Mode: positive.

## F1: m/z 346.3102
81.0704, 7 <C6H9+>
83.0860, 1
84.0813, 3 <C5H10N+>
85.0653, 2
85.1018, 2
91.0547, 43 <C7H7+>
95.0860, 8 <C7H11+>
97.1016, 1
109.1015, 3 <C8H13+>
123.1170, 3 <C9H15+>
136.1119, 3 <C9H14N+>
137.1324, 2 <C10H17+>
141.1273, 1
155.1430, 3 <C10H19O+>
211.2056, 52 <C14H27O+>
254.2477, 20 <C16H32NO+>
329.2139, 1
346.3103, 100 <precursor>
Assignment: Composition C23H40NO+; not identified further. Class: Benzene and substituted derivatives. Confidence 1.00. Elutes at 9.8 min.

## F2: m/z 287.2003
81.0705, 17 <C6H9+>
93.0704, 13 <C7H9+>
95.0860, 16 <C7H11+>
105.0701, 14 <C8H9+>
107.0859, 19 <C8H11+>
109.1015, 17 <C8H13+>
119.0858, 18 <C9H11+>
133.1013, 15 <C10H13+>
145.1012, 17 <C11H13+>
147.1169, 13 <C11H15+>
157.1013, 20 <C12H13+>
159.1169, 17 <C12H15+>
171.0804, 17 <C12H11O+>
171.1168, 19 <C13H15+>
185.1327, 18 <C14H17+>
199.1485, 14 <C15H19+>
213.1272, 30 <C15H17O+>
227.1428, 33 <C16H19O+>
241.1579, 14
269.1542, 34
269.1903, 48 <C19H25O+>
287.2010, 100 <precursor>
Assignment: Composition C19H27O2+; not identified further. Confidence 1.00. Elutes at 9.8 min.

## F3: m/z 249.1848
81.0704, 7 <C6H9+>
85.0653, 5 <C5H9O+>
95.0860, 11 <C7H11+>
107.0859, 14 <C8H11+>
109.1015, 8 <C8H13+>
119.0858, 7 <C9H11+>
121.1014, 10 <C9H13+>
133.1013, 16 <C10H13+>
147.1168, 15 <C11H15+>
161.1325, 10 <C12H17+>
163.1481, 18 <C12H19+>
165.1273, 8 <C11H17O+>
171.1168, 9 <C13H15+>
173.1323, 13 <C13H17+>
177.1637, 11 <C13H21+>
189.1638, 14 <C14H21+>
203.1795, 17 <C15H23+>
207.1742, 9 <C14H23O+>
213.1638, 42 <C16H21+>
221.1898, 8 <C15H25O+>
231.1743, 25 <C16H23O+>
249.1848, 100 <precursor>
Assignment: Composition C16H25O2+; not identified further. Confidence 1.00. Elutes at 9.9 min.

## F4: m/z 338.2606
89.0603, 11
91.0548, 69 <C7H7+>
95.0862, 2
133.0861, 4
195.1230, 4
210.2217, 35 <C14H28N+>
246.1983, 9 <C14H29ClN+>
293.2484, 3
299.0624, 2
302.2842, 95 <C21H36N+>
321.2641, 2
338.2602, 100 <precursor>
Assignment: Composition C21H37ClN+; not identified further. Class: Benzene and substituted derivatives. Confidence 1.00. Elutes at 9.9 min.

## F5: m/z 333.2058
81.0705, 17 <C6H9+>
93.0704, 18 <C7H9+>
95.0860, 23 <C7H11+>
105.0703, 13 <C8H9+>
107.0858, 16 <C8H11+>
109.1015, 15 <C8H13+>
111.0808, 26 <C7H11O+>
119.0856, 15 <C9H11+>
121.1014, 12 <C9H13+>
123.0806, 54 <C8H11O+>
129.0912, 15
133.1013, 15 <C10H13+>
135.0806, 13 <C9H11O+>
159.1169, 28 <C12H15+>
165.0909, 15 <C10H13O2+>
199.1121, 12 <C14H15O+>
255.1740, 26
269.1902, 12 <C19H25O+>
287.2008, 13 <C19H27O2+>
297.1848, 38 <C20H25O2+>
315.1959, 100 <C20H27O3+>
333.2061, 50 <precursor>
Assignment: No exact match. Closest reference: 3,8,12,16-tetramethyl-7,18-dioxatricyclo[13.3.0.06,8]octadeca-2,11,15-trien-17-one, CC1=CCCC2(C)OC2CCC(C)=CC2OC(=O)C(C)=C2CC1 ([M+H]+ 317.2111), shifted by +15.9949 (+O). Ion C20H29O4+, neutral C20H28O4. The scaffold is a hypothesis. Elutes at 9.9 min.

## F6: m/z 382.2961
81.0705, 5 <C6H9+>
85.1018, 20 <C6H13+>
89.0602, 100
91.0547, 16 <C7H7+>
95.0860, 6 <C7H11+>
107.0859, 6 <C8H11+>
109.1015, 7 <C8H13+>
121.1014, 5 <C9H13+>
133.0860, 52
151.0757, 5 <C9H11O2+>
151.0967, 4 <C6H15O4+>
154.1228, 12 <C9H16NO+>
172.1332, 11 <C9H18NO2+>
177.1124, 9
215.2003, 7 <C13H27O2+>
239.1488, 20
263.1640, 8
319.2629, 5
329.2473, 6 <C22H33O2+>
346.3106, 6
347.2579, 19 <C22H35O3+>
365.2929, 24 <C22H39NO3+•>
Assignment: Composition C22H40NO4+; not identified further. Confidence 0.91. Elutes at 9.9 min.

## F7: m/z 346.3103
81.0705, 6 <C6H9+>
84.0813, 2 <C5H10N+>
85.0654, 2 <C5H9O+>
85.1018, 2
91.0548, 41 <C7H7+>
93.0704, 1
95.0861, 8 <C7H11+>
97.1015, 2
105.0702, 1
107.0861, 1
109.1014, 4 <C8H13+>
123.1171, 2 <C9H15+>
133.0651, 2 <C9H9O+>
136.1120, 2 <C9H14N+>
137.1326, 1
141.1274, 2 <C9H17O+>
155.1428, 2 <C10H19O+>
211.2057, 38 <C14H27O+>
212.2373, 1
254.2478, 18 <C16H32NO+>
329.2134, 2
346.3105, 100 <precursor>
Assignment: Ion C23H40NO+, likely [M]+ of C23H40NO; structure open. Class: Benzene and substituted derivatives. Confidence 0.83. Elutes at 9.9 min.
Ranked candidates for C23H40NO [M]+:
CC(=O)CCCCCCCCCCCC[N+](C)(C)Cc1ccccc1, p=6%
CCCCCCCCCCCC(=O)CC[N+](C)(C)Cc1ccccc1 (in silico), p=4%
CCCCCCCCC(=O)CCCCC[N+](C)(C)Cc1ccccc1 (in silico), p=3%
not listed, p=87%

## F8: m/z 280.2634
81.0705, 95 <C6H9+>
83.0861, 48 <C6H11+>
91.0548, 17 <C7H7+>
93.0704, 27 <C7H9+>
95.0860, 100 <C7H11+>
97.1016, 40 <C7H13+>
105.0702, 19 <C8H9+>
107.0860, 26 <C8H11+>
109.1015, 71 <C8H13+>
114.0917, 19 <C6H12NO+>
119.0858, 28 <C9H11+>
121.1014, 29 <C9H13+>
123.1170, 35 <C9H15+>
133.1012, 41 <C10H13+>
135.1170, 27 <C10H15+>
147.1168, 32 <C11H15+>
149.1324, 23 <C11H17+>
161.1324, 26
163.1481, 19 <C12H19+>
245.2263, 71 <C18H29+>
263.2369, 68 <C18H31O+>
280.2637, 51 <precursor>
Assignment: Composition C18H34NO+; not identified further. Class: Fatty Acyls. Confidence 0.99. Elutes at 9.9 min.

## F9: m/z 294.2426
81.0705, 18 <C6H9+>
85.1018, 22 <C6H13+>
89.0603, 100
93.0704, 17 <C7H9+>
95.0860, 17 <C7H11+>
99.0809, 18 <C6H11O+>
107.0859, 11 <C8H11+>
109.1014, 9 <C8H13+>
119.0858, 9 <C9H11+>
121.1014, 13 <C9H13+>
133.0861, 28
133.1014, 12 <C10H13+>
135.1169, 14 <C10H15+>
151.0968, 65
151.1118, 15 <C10H15O+>
161.1324, 15 <C12H17+>
179.1430, 23 <C12H19O+>
196.1698, 11 <C12H22NO+>
259.2055, 10 <C18H27O+>
277.2161, 23 <C18H29O2+>
277.2387, 15
294.2444, 11 <precursor>
Assignment: Composition C18H32NO2+; not identified further. Confidence 0.91. Elutes at 9.9 min.

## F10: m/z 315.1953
81.0705, 34 <C6H9+>
93.0704, 25 <C7H9+>
95.0860, 45 <C7H11+>
105.0702, 21 <C8H9+>
107.0859, 28 <C8H11+>
109.1014, 34 <C8H13+>
119.0858, 27 <C9H11+>
121.1015, 25 <C9H13+>
131.0857, 18 <C10H11+>
133.1012, 25 <C10H13+>
135.1168, 17 <C10H15+>
145.1012, 21 <C11H13+>
147.1170, 18 <C11H15+>
149.0598, 58 <C9H9O2+>
157.1012, 22 <C12H13+>
159.1168, 21 <C12H15+>
171.1168, 18 <C13H15+>
185.1325, 17 <C14H17+>
255.1743, 20
269.1898, 34 <C19H25O+>
297.1851, 59 <C20H25O2+>
315.1952, 100 <precursor>
Assignment: Level 3: related to the [M+H-H2O]+ ion of 7-hydroxy-10-(hydroxymethyl)-4,8,11,15-tetramethylbicyclo[11.2.0]pentadeca-4,8,14-trien-6-one, CC1=CC(=O)C(O)C(C)=CC(CO)C(C)CC2C=C(C)C2CC1, with +O -H2 (+13.9793 Da). Ion formula C20H27O3+. The link is tentative. Elutes at 9.9 min.

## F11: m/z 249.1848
81.0705, 9 <C6H9+>
93.0703, 8 <C7H9+>
95.0859, 14 <C7H11+>
105.0702, 7 <C8H9+>
107.0859, 18 <C8H11+>
109.1014, 11 <C8H13+>
119.0858, 9 <C9H11+>
121.1014, 11 <C9H13+>
133.1013, 17 <C10H13+>
147.1168, 17 <C11H15+>
161.1326, 10 <C12H17+>
163.1481, 17 <C12H19+>
171.1169, 9 <C13H15+>
173.1324, 13 <C13H17+>
177.1639, 8 <C13H21+>
189.1638, 13 <C14H21+>
203.1794, 15 <C15H23+>
207.1744, 9 <C14H23O+>
213.1637, 33 <C16H21+>
221.1900, 9 <C15H25O+>
231.1742, 26 <C16H23O+>
249.1845, 100 <precursor>
Assignment: Composition C16H25O2+; not identified further. Confidence 1.00. Elutes at 10.0 min.

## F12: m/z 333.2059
81.0704, 35 <C6H9+>
93.0705, 29 <C7H9+>
95.0860, 41 <C7H11+>
105.0703, 24 <C8H9+>
107.0858, 30 <C8H11+>
109.1015, 28 <C8H13+>
111.0808, 21
119.0856, 24 <C9H11+>
121.1013, 30 <C9H13+>
122.0813, 20
123.0804, 37
133.1012, 23 <C10H13+>
145.1014, 21 <C11H13+>
147.1168, 18 <C11H15+>
157.1012, 21 <C12H13+>
159.1168, 29 <C12H15+>
255.1741, 22 <C18H23O+>
285.2985, 26
287.2010, 21 <C19H27O2+>
297.1855, 36 <C20H25O2+>
315.1965, 96 <C20H27O3+>
333.2067, 100 <precursor>
Assignment: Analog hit: 12,15-dihydroxy-7-methyl-8-oxabicyclo[11.3.0]hexadeca-2,10-dien-9-one | CC1CCCC=CC2CC(O)CC2C(O)C=CC(=O)O1 | [M+H-H2O]+ | delta +70.0419 | +C4H6O. Ion formula C20H29O4+. The formula is firmer than the structure. Elutes at 10.0 min.

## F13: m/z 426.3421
81.0707, 3
83.0861, 3
85.1018, 17 <C6H13+>
87.0447, 3
89.0602, 100 <C4H9O2+>
93.0703, 3
95.0859, 4
107.0860, 4 <C8H11+>
109.1017, 3
117.0911, 3
119.0860, 3
127.1482, 3
133.0860, 42 <C6H13O3+>
154.1226, 7 <C9H16NO+>
163.0754, 3
177.1123, 14 <C8H17O4+>
182.1542, 10 <C11H20NO+>
200.1647, 4 <C11H22NO2+>
215.2005, 8 <C13H27O2+>
259.2264, 3
283.1751, 12 <C12H27O7+>
409.3157, 16 <C21H45O7+>
Assignment: Ion C21H48NO7+, likely [M+NH4]+ of C21H44O7; structure open. Class: Organooxygen compounds. Confidence 0.97. Elutes at 10.0 min.
Ranked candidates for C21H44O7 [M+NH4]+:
CCCCCCCCCOCCOCCOCCOCCOCCOCCO, p=49%
not listed, p=51%

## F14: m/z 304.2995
85.1018, 2
91.0547, 59 <C7H7+>
134.0964, 1
136.1121, 39 <C9H14N+>
156.1748, 2
212.2372, 15 <C14H30N+>
304.3008, 100 <precursor>
Assignment: Composition C21H38N+; not identified further. Class: Benzene and substituted derivatives. Confidence 1.00. Elutes at 10.0 min.

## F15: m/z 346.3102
81.0705, 9 <C6H9+>
83.0861, 3
85.0653, 2
85.1017, 3
91.0547, 24 <C7H7+>
93.0703, 2
95.0860, 15 <C7H11+>
97.1017, 3
109.1015, 7 <C8H13+>
123.1170, 3
136.1121, 8 <C9H14N+>
211.2056, 100 <C14H27O+>
254.2478, 6 <C16H32NO+>
329.2153, 2
346.3103, 68 <precursor>
Assignment: Ion C23H40NO+, likely [M]+ of C23H40NO; structure open. Class: Benzene and substituted derivatives. Confidence 0.98. Elutes at 10.0 min.
Ranked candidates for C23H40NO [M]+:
CCCCCCCCCCC(=O)CCC[N+](C)(C)Cc1ccccc1 (in silico), p=17%
not listed, p=83%

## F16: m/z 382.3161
85.1018, 20 <C6H13+>
89.0603, 100 <C4H9O2+>
91.0548, 17 <C7H7+>
95.0860, 11 <C7H11+>
107.0860, 10 <C8H11+>
109.1014, 10 <C8H13+>
133.0861, 51 <C6H13O3+>
140.1069, 8
149.0963, 6 <C10H13O+>
154.1227, 17 <C9H16NO+>
158.1176, 7 <C8H16NO2+>
167.1067, 7 <C10H15O2+>
172.1333, 15 <C9H18NO2+>
177.1124, 8 <C8H17O4+>
215.2007, 7
239.1489, 19 <C10H23O6+>
263.1645, 7
329.2468, 8
332.2580, 9
347.2583, 17
350.2689, 9
365.2924, 23
Assignment: Ion C19H44NO6+, likely [M+NH4]+ of C19H40O6; structure open. Class: Organooxygen compounds. Confidence 0.98. Elutes at 10.0 min.
Ranked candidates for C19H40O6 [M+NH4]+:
3,6,9,12,15-Pentaoxatetracosan-1-ol, CCCCCCCCCOCCOCCOCCOCCOCCO, p=32%
CC(C)CCCCCCOCCOCCOCCOCCOCCO, p=3%
not listed, p=65%

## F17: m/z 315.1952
81.0705, 19 <C6H9+>
93.0703, 12 <C7H9+>
95.0860, 21 <C7H11+>
105.0703, 10 <C8H9+>
107.0859, 12 <C8H11+>
109.1016, 14 <C8H13+>
119.0858, 13 <C9H11+>
121.1014, 11 <C9H13+>
131.0857, 10 <C10H11+>
133.1012, 20 <C10H13+>
145.1013, 11 <C11H13+>
149.0598, 17 <C9H9O2+>
157.1012, 16 <C12H13+>
159.1169, 14 <C12H15+>
161.0961, 10 <C11H13O+>
187.1118, 100 <C13H15O+>
199.1118, 12 <C14H15O+>
213.1275, 14 <C15H17O+>
227.1430, 14 <C16H19O+>
269.1898, 28 <C19H25O+>
297.1855, 31 <C20H25O2+>
315.1960, 95 <precursor>
Assignment: Composition C20H27O3+; not identified further. Class: Prenol lipids. Confidence 1.00. Elutes at 10.0 min.

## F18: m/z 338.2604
83.0863, 2
85.1018, 6 <C6H13+>
89.0603, 30
91.0548, 79 <C7H7+>
92.0266, 2
97.1016, 2
107.0710, 2
133.0860, 13
151.0964, 2
177.1123, 3
195.1228, 10
210.2217, 12 <C14H28N+>
212.2372, 7 <C14H30N+>
246.1982, 23 <C14H29ClN+>
302.2841, 21 <C21H36N+>
321.2643, 10
338.2598, 100 <precursor>
Assignment: Composition C21H37ClN+; not identified further. Class: Benzene and substituted derivatives. Confidence 1.00. Elutes at 10.1 min.

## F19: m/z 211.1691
79.0549, 7 <C6H7+>
81.0704, 41 <C6H9+>
83.0861, 30 <C6H11+>
85.0653, 12 <C5H9O+>
85.1017, 19 <C6H13+>
95.0496, 11 <C6H7O+>
95.0860, 87 <C7H11+>
97.1017, 24 <C7H13+>
98.9846, 20
109.0652, 30 <C7H9O+>
109.1015, 84 <C8H13+>
111.1172, 6 <C8H15+>
113.0600, 10 <C6H9O2+>
123.0806, 37 <C8H11O+>
123.1170, 37 <C9H15+>
127.0755, 57 <C7H11O2+>
137.0962, 12 <C9H13O+>
141.0910, 16 <C8H13O2+>
149.0597, 6
155.1063, 6 <C9H15O2+>
165.1638, 37 <C12H21+>
211.1690, 100 <precursor>
Assignment: Ion C13H23O2+, likely [M+H]+ of C13H22O2; structure open. Confidence 0.99. Elutes at 10.1 min.

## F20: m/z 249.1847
81.0705, 14 <C6H9+>
93.0704, 11 <C7H9+>
95.0860, 27 <C7H11+>
107.0859, 19 <C8H11+>
109.1016, 12 <C8H13+>
119.0858, 11 <C9H11+>
121.1013, 14 <C9H13+>
131.0856, 8 <C10H11+>
133.1013, 19 <C10H13+>
147.1168, 16 <C11H15+>
161.1324, 11 <C12H17+>
163.1481, 16 <C12H19+>
171.1168, 12 <C13H15+>
173.1324, 14 <C13H17+>
177.1637, 10 <C13H21+>
189.1638, 18 <C14H21+>
203.1793, 16 <C15H23+>
207.1741, 9 <C14H23O+>
213.1637, 36 <C16H21+>
231.1381, 8
231.1743, 24 <C16H23O+>
249.1847, 100 <precursor>
Assignment: Composition C16H25O2+; not identified further. Confidence 1.00. Elutes at 10.1 min.

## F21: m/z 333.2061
81.0705, 41 <C6H9+>
93.0704, 31 <C7H9+>
95.0860, 49 <C7H11+>
107.0860, 36 <C8H11+>
109.1015, 33 <C8H13+>
111.0809, 20
119.0858, 29 <C9H11+>
121.1014, 28 <C9H13+>
123.0804, 31
131.0859, 23 <C10H11+>
133.1013, 28 <C10H13+>
135.1168, 22 <C10H15+>
145.1013, 29 <C11H13+>
147.1168, 26 <C11H15+>
157.1013, 20 <C12H13+>
159.1167, 29 <C12H15+>
171.1170, 20 <C13H15+>
255.1744, 24 <C18H23O+>
287.2009, 25 <C19H27O2+>
297.1848, 32 <C20H25O2+>
315.1966, 100 <C20H27O3+>
333.2049, 91 <precursor>
Assignment: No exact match. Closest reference: 12,15-dihydroxy-7-methyl-8-oxabicyclo[11.3.0]hexadeca-2,10-dien-9-one, CC1CCCC=CC2CC(O)CC2C(O)C=CC(=O)O1 ([M+H-H2O]+ 263.1642), shifted by +70.0419 (+C4H6O). That gives C20H29O4+. The link is tentative. Elutes at 10.1 min.

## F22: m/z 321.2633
81.0704, 26 <C6H9+>
85.1018, 19 <C6H13+>
89.0602, 100
93.0704, 23 <C7H9+>
95.0860, 32 <C7H11+>
105.0701, 16 <C8H9+>
107.0858, 30 <C8H11+>
109.1015, 32 <C8H13+>
119.0858, 19 <C9H11+>
121.1014, 31 <C9H13+>
123.1170, 18 <C9H15+>
133.0860, 32
133.1011, 17 <C10H13+>
135.1169, 18 <C10H15+>
147.1169, 16 <C11H15+>
149.1325, 29 <C11H17+>
159.1169, 18 <C12H15+>
175.1483, 21 <C13H19+>
195.1224, 15 <C8H19O5+>
219.1377, 15
285.2217, 17
303.2305, 38
Assignment: Ion C17H37O5+, likely [M+H]+ of C17H36O5; structure open. Class: Organooxygen compounds. Confidence 0.92. Elutes at 10.1 min.
Ranked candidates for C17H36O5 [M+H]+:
2-[2-[2-(2-nonoxyethoxy)ethoxy]ethoxy]ethanol, CCCCCCCCCOCCOCCOCCOCCO, p=18%
not listed, p=82%

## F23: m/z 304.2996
91.0547, 51 <C7H7+>
212.2372, 29 <C14H30N+>
304.2997, 100 <precursor>
Assignment: Benzododecinium, CCCCCCCCCCCC[N+](C)(C)Cc1ccccc1 or a close isomer (C21H38N, [M]+). Class: Benzene and substituted derivatives. Confidence 0.97. Elutes at 10.1 min.
Ranked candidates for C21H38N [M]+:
Benzododecinium, CCCCCCCCCCCC[N+](C)(C)Cc1ccccc1, p=97%
not listed, p=3%

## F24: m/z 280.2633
81.0705, 94 <C6H9+>
83.0861, 48 <C6H11+>
91.0547, 16 <C7H7+>
93.0704, 26 <C7H9+>
95.0860, 100 <C7H11+>
97.1016, 35 <C7H13+>
100.0761, 17 <C5H10NO+>
107.0859, 24 <C8H11+>
109.1015, 71 <C8H13+>
119.0857, 25 <C9H11+>
121.1013, 29 <C9H13+>
123.1170, 35 <C9H15+>
133.1013, 36 <C10H13+>
135.1168, 21 <C10H15+>
147.1169, 28 <C11H15+>
149.1326, 21 <C11H17+>
161.1325, 25
163.1481, 18 <C12H19+>
175.1481, 18
245.2263, 71 <C18H29+>
263.2368, 65 <C18H31O+>
280.2630, 47 <precursor>
Assignment: Composition C18H34NO+; not identified further. Class: Fatty Acyls. Confidence 0.99. Elutes at 10.1 min.

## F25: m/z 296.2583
79.0548, 10 <C6H7+>
81.0705, 57 <C6H9+>
83.0861, 13 <C6H11+>
93.0704, 18 <C7H9+>
95.0860, 59 <C7H11+>
97.1016, 13 <C7H13+>
107.0859, 16 <C8H11+>
109.1015, 55 <C8H13+>
119.0857, 16 <C9H11+>
121.1014, 17 <C9H13+>
123.1170, 20 <C9H15+>
125.0962, 11 <C8H13O+>
127.1119, 71 <C8H15O+>
133.1012, 9 <C10H13+>
135.1169, 39 <C10H15+>
147.1169, 10 <C11H15+>
153.1273, 16 <C10H17O+>
169.1223, 41 <C10H17O2+>
243.2106, 11 <C18H27+>
261.2211, 21 <C18H29O+>
279.2316, 100 <C18H31O2+>
296.2585, 21 <precursor>
Assignment: Composition C18H34NO2+; not identified further. Class: Fatty Acyls. Confidence 1.00. Elutes at 10.1 min.

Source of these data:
Source given for the study: environmental samples
Instrument: Q Exactive
Preparation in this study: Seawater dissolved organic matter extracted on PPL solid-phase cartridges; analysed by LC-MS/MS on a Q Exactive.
Extract: PPL solid phase extraction
Material: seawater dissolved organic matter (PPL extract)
Setting: coastal survey (MBHUI)
Title: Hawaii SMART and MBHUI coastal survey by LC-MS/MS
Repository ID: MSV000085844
